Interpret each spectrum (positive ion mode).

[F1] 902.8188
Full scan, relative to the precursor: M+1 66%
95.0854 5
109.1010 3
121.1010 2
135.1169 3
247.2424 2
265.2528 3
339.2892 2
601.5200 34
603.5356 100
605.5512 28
triacylglycerol; TG 54:3; C57H104O6; [M+NH4]+. It comes off at 13.0 min. Energy setting: 35.
Annotated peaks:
95.0854 C7H11+
601.5200 C39H69O4+
603.5356 C39H71O4+
605.5512 C39H73O4+

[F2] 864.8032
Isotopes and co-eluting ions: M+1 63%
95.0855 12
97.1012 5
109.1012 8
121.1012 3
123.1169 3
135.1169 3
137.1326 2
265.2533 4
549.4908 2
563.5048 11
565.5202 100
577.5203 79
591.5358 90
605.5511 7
triacylglycerol; TG 51:1; C54H102O6; [M+NH4]+. It comes off at 13.0 min. Energy setting: 35.
Annotated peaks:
95.0855 C7H11+
97.1012 C7H13+
109.1012 C8H13+
563.5048 C36H67O4+
565.5202 C36H69O4+
577.5203 C37H69O4+
591.5358 C38H71O4+
605.5511 C39H73O4+

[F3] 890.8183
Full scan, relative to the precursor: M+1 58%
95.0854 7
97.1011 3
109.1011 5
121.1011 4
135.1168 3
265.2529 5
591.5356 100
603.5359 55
triacylglycerol; TG 53:2; C56H104O6; [M+NH4]+. It comes off at 13.0 min. Energy setting: 35.
Annotated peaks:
95.0854 C7H11+
109.1011 C8H13+
265.2529 C18H33O+
591.5356 C38H71O4+
603.5359 C39H71O4+

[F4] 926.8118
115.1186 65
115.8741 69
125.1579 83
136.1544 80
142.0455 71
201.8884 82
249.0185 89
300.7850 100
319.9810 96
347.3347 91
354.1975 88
Unassigned. It comes off at 13.0 min. Energy setting: 35.

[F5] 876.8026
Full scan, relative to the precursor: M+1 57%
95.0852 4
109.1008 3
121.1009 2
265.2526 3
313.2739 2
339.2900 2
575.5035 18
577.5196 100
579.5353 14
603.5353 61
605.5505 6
Level 3: TG 52:2 | C55H102O6 | [M+NH4]+. It comes off at 13.0 min. Energy setting: 35.
Annotated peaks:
95.0852 C7H11+
575.5035 C37H67O4+
577.5196 C37H69O4+
579.5353 C37H71O4+
603.5353 C39H71O4+
605.5505 C39H73O4+

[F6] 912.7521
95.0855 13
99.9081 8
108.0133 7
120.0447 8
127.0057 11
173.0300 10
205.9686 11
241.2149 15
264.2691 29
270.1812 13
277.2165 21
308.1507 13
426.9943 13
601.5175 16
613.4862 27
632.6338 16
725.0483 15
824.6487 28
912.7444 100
No annotation. It comes off at 13.0 min. Energy setting: 35.

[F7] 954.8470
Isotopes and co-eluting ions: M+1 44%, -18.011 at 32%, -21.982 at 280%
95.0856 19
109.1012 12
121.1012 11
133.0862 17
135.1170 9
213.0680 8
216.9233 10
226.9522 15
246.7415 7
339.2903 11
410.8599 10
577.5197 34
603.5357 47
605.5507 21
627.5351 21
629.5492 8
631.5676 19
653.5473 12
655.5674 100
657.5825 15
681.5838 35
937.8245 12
C61H112NO6+; most likely C61H108O6 as [M+NH4]+. No structure assigned. It comes off at 13.0 min. Energy setting: 35.
Annotated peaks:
95.0856 C7H11+
109.1012 C8H13+
121.1012 C9H13+
135.1170 C10H15+
339.2903 C21H39O3+
577.5197 C37H69O4+
603.5357 C39H71O4+
605.5507 C39H73O4+
627.5351 C41H71O4+
629.5492 C41H73O4+
631.5676 C41H75O4+
655.5674 C43H75O4+
657.5825 C43H77O4+
681.5838 C45H77O4+
937.8245 C61H109O6+ (NH3 lost)

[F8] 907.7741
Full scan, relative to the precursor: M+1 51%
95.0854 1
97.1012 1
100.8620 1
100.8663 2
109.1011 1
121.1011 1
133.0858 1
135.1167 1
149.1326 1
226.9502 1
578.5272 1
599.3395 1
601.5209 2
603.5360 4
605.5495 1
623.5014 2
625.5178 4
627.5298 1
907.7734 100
Ion formula probably C57H104NaO6+. It comes off at 13.1 min. Energy setting: 35.
Annotated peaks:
95.0854 C7H11+
97.1012 C7H13+
109.1011 C8H13+
121.1011 C9H13+
135.1167 C10H15+
149.1326 C11H17+
601.5209 C39H69O4+
603.5360 C39H71O4+
623.5014 C39H68NaO4+
627.5298 C39H72NaO4+
907.7734 precursor

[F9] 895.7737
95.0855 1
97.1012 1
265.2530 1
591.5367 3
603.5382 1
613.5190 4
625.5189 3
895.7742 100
C56H104NaO6+; most likely C56H104O6 as [M+Na]+. No structure assigned. It comes off at 13.1 min. Energy setting: 35.
Annotated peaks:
95.0855 C7H11+
97.1012 C7H13+
265.2530 C18H33O+
591.5367 C38H71O4+
625.5189 C39H70NaO4+
895.7742 precursor

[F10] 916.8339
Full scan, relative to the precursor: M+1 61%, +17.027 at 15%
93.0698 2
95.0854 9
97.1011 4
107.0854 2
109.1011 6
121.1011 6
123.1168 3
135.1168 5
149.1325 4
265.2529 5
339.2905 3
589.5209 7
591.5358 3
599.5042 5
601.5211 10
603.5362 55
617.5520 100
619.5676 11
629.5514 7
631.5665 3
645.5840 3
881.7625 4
triacylglycerol; TG 55:3; C58H106O6; [M+NH4]+. Only the total of carbons and double bonds is known. It comes off at 13.1 min. Energy setting: 35.
Annotated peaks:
95.0854 C7H11+
109.1011 C8H13+
121.1011 C9H13+
135.1168 C10H15+
265.2529 C18H33O+
589.5209 C38H69O4+
601.5211 C39H69O4+
603.5362 C39H71O4+
617.5520 C40H73O4+
619.5676 C40H75O4+
629.5514 C41H73O4+

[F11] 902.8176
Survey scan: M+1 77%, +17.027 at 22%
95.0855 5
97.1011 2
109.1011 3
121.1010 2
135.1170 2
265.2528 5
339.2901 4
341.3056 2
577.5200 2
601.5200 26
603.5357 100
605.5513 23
triacylglycerol; TG 54:3; C57H104O6; [M+NH4]+. It comes off at 13.1 min. Energy setting: 35.
Annotated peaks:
95.0855 C7H11+
265.2528 C18H33O+
339.2901 C21H39O3+
601.5200 C39H69O4+
603.5357 C39H71O4+
605.5513 C39H73O4+

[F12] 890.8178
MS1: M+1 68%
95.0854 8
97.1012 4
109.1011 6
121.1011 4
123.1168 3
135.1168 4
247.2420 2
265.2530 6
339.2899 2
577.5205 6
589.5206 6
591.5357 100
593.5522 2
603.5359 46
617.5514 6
Level 3: TG 53:2 | C56H104O6 | [M+NH4]+. It comes off at 13.1 min. Energy setting: 35.
Annotated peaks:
95.0854 C7H11+
109.1011 C8H13+
121.1011 C9H13+
135.1168 C10H15+
265.2530 C18H33O+
577.5205 C37H69O4+
589.5206 C38H69O4+
591.5357 C38H71O4+
603.5359 C39H71O4+
617.5514 C40H73O4+

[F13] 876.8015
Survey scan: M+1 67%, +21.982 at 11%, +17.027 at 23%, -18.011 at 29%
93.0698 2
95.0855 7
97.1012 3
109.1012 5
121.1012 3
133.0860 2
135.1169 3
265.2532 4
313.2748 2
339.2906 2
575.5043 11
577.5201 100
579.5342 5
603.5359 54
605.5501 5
Lipid: TG 52:2 (C55H102O6, [M+NH4]+). It comes off at 13.1 min. Energy setting: 35.
Annotated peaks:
95.0855 C7H11+
109.1012 C8H13+
575.5043 C37H67O4+
577.5201 C37H69O4+
579.5342 C37H71O4+
603.5359 C39H71O4+
605.5501 C39H73O4+

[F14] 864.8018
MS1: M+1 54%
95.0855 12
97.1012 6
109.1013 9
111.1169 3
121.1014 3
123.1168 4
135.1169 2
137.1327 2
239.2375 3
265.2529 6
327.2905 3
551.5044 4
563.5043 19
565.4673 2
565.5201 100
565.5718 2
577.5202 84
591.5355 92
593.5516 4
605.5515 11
Lipid: TG 51:1 (C54H102O6, [M+NH4]+). It comes off at 13.1 min. Energy setting: 35.
Annotated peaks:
95.0855 C7H11+
97.1012 C7H13+
109.1013 C8H13+
265.2529 C18H33O+
551.5044 C35H67O4+
563.5043 C36H67O4+
565.5201 C36H69O4+
577.5202 C37H69O4+
591.5355 C38H71O4+
605.5515 C39H73O4+

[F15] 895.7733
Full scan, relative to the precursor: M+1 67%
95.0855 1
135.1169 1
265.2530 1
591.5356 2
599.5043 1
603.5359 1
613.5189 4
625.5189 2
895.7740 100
C56H104NaO6+; most likely C56H104O6 as [M+Na]+. No structure assigned. It comes off at 13.1 min. Energy setting: 35.
Annotated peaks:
95.0855 C7H11+
135.1169 C10H15+
265.2530 C18H33O+
591.5356 C38H71O4+
599.5043 C39H67O4+
603.5359 C39H71O4+
625.5189 C39H70NaO4+
895.7740 precursor

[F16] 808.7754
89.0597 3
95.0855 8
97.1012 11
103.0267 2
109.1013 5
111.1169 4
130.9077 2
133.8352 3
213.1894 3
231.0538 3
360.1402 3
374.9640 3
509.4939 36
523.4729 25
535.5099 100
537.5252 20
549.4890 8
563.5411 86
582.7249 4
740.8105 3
C51H102NO5+; most likely C51H98O5 as [M+NH4]+. No structure assigned. Likely class: Glycerolipids. It comes off at 13.1 min. Energy setting: 35.
Annotated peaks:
95.0855 C7H11+
97.1012 C7H13+
109.1013 C8H13+
111.1169 C8H15+
509.4939 C33H65O3+
523.4729 C33H63O4+
535.5099 C35H67O3+
537.5252 C35H69O3+
563.5411 C37H71O3+

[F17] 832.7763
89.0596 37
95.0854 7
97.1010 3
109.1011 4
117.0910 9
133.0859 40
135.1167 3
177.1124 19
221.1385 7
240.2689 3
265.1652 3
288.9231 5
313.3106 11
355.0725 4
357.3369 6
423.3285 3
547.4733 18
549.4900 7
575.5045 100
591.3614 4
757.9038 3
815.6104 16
C53H102NO5+; most likely C53H98O5 as [M+NH4]+. No structure assigned. It comes off at 13.1 min. Energy setting: 35.
Annotated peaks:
95.0854 C7H11+
117.0910 C6H13O2+
313.3106 C20H41O2+
357.3369 C22H45O3+
547.4733 C35H63O4+
549.4900 C35H65O4+
575.5045 C37H67O4+

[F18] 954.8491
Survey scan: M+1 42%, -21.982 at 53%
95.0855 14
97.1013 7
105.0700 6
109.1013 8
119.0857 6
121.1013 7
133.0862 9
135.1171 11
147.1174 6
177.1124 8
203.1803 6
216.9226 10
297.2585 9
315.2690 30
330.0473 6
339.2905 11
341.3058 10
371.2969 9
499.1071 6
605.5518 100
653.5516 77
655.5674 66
Level 3: TG 58:5 | C61H108O6 | [M+NH4]+. It comes off at 13.2 min. Energy setting: 35.
Annotated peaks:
95.0855 C7H11+
97.1013 C7H13+
105.0700 C8H9+
109.1013 C8H13+
119.0857 C9H11+
121.1013 C9H13+
135.1171 C10H15+
147.1174 C11H15+
203.1803 C15H23+
297.2585 C22H33+
315.2690 C22H35O+
339.2905 C21H39O3+
341.3058 C21H41O3+
605.5518 C39H73O4+
653.5516 C43H73O4+
655.5674 C43H75O4+

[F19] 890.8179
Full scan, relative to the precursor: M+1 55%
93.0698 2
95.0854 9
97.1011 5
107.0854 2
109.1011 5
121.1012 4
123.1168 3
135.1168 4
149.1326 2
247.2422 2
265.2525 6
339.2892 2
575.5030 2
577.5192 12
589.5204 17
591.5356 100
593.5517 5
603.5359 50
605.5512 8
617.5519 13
Level 3: TG 53:2 | C56H104O6 | [M+NH4]+. Sum composition; the individual chains are not resolved. It comes off at 13.2 min. Energy setting: 35.
Annotated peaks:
95.0854 C7H11+
97.1011 C7H13+
109.1011 C8H13+
121.1012 C9H13+
135.1168 C10H15+
265.2525 C18H33O+
577.5192 C37H69O4+
589.5204 C38H69O4+
591.5356 C38H71O4+
593.5517 C38H73O4+
603.5359 C39H71O4+
605.5512 C39H73O4+
617.5519 C40H73O4+

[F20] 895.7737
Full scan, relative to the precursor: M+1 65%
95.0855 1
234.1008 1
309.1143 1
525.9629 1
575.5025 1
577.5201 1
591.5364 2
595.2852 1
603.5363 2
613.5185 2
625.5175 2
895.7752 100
C56H104NaO6+; most likely C56H104O6 as [M+Na]+. No structure assigned. It comes off at 13.2 min. Energy setting: 35.
Annotated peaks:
95.0855 C7H11+
577.5201 C37H69O4+
591.5364 C38H71O4+
603.5363 C39H71O4+
625.5175 C39H70NaO4+
895.7752 precursor

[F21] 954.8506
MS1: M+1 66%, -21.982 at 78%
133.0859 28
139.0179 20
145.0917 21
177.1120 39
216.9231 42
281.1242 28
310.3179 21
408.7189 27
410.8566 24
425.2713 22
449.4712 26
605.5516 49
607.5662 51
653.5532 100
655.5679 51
Ion formula C61H112NO6+; adduct and structure open. Likely class: Glycerolipids. It comes off at 13.2 min. Energy setting: 35.
Annotated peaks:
449.4712 C31H61O+
605.5516 C39H73O4+
607.5662 C39H75O4+
653.5532 C43H73O4+
655.5679 C43H75O4+

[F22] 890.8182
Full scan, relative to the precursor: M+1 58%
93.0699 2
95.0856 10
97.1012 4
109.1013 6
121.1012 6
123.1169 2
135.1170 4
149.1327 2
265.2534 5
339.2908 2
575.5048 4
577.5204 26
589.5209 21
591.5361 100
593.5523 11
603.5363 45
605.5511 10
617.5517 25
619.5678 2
Level 3: TG 53:2 | C56H104O6 | [M+NH4]+. It comes off at 13.2 min. Energy setting: 35.
Annotated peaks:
95.0856 C7H11+
109.1013 C8H13+
121.1012 C9H13+
135.1170 C10H15+
265.2534 C18H33O+
577.5204 C37H69O4+
589.5209 C38H69O4+
591.5361 C38H71O4+
593.5523 C38H73O4+
603.5363 C39H71O4+
605.5511 C39H73O4+
617.5517 C40H73O4+

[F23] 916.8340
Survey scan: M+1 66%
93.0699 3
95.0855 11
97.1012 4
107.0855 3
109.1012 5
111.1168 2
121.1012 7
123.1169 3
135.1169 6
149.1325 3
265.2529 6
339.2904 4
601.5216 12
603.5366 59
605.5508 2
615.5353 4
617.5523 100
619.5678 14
[M+NH4]+ of TG 55:3, C58H106O6 (rule-based lipid annotation). It comes off at 13.2 min. Energy setting: 35.
Annotated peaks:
95.0855 C7H11+
97.1012 C7H13+
109.1012 C8H13+
121.1012 C9H13+
135.1169 C10H15+
265.2529 C18H33O+
339.2904 C21H39O3+
601.5216 C39H69O4+
603.5366 C39H71O4+
617.5523 C40H73O4+
619.5678 C40H75O4+

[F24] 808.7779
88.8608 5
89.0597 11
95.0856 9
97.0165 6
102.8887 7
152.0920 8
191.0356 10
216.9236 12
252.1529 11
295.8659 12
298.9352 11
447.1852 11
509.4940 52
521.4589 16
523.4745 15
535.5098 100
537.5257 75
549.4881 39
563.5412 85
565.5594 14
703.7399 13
C51H102NO5+; most likely C51H98O5 as [M+NH4]+. No structure assigned. Likely class: Glycerolipids. It comes off at 13.3 min. Energy setting: 35.
Annotated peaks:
95.0856 C7H11+
152.0920 C5H14NO4+
509.4940 C33H65O3+
523.4745 C33H63O4+
535.5098 C35H67O3+
537.5257 C35H69O3+
563.5412 C37H71O3+

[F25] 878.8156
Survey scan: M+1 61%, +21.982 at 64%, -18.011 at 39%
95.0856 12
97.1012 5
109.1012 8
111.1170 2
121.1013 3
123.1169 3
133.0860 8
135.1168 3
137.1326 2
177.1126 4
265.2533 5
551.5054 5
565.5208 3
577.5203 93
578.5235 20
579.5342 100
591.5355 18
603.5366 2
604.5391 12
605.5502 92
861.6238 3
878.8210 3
[M+NH4]+ of TG 52:1, C55H104O6 (rule-based lipid annotation). It comes off at 13.3 min. Energy setting: 35.
Annotated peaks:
95.0856 C7H11+
97.1012 C7H13+
109.1012 C8H13+
265.2533 C18H33O+
551.5054 C35H67O4+
577.5203 C37H69O4+
579.5342 C37H71O4+
591.5355 C38H71O4+
605.5502 C39H73O4+
878.8210 precursor

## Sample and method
Mass spectrometer: Obitrap ID-X Tribrid
Study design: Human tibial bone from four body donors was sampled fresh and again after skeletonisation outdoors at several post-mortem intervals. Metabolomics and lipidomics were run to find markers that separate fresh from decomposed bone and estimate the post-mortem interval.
Run type: pooled QC
Method: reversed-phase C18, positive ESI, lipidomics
Run details: material: Bone
Data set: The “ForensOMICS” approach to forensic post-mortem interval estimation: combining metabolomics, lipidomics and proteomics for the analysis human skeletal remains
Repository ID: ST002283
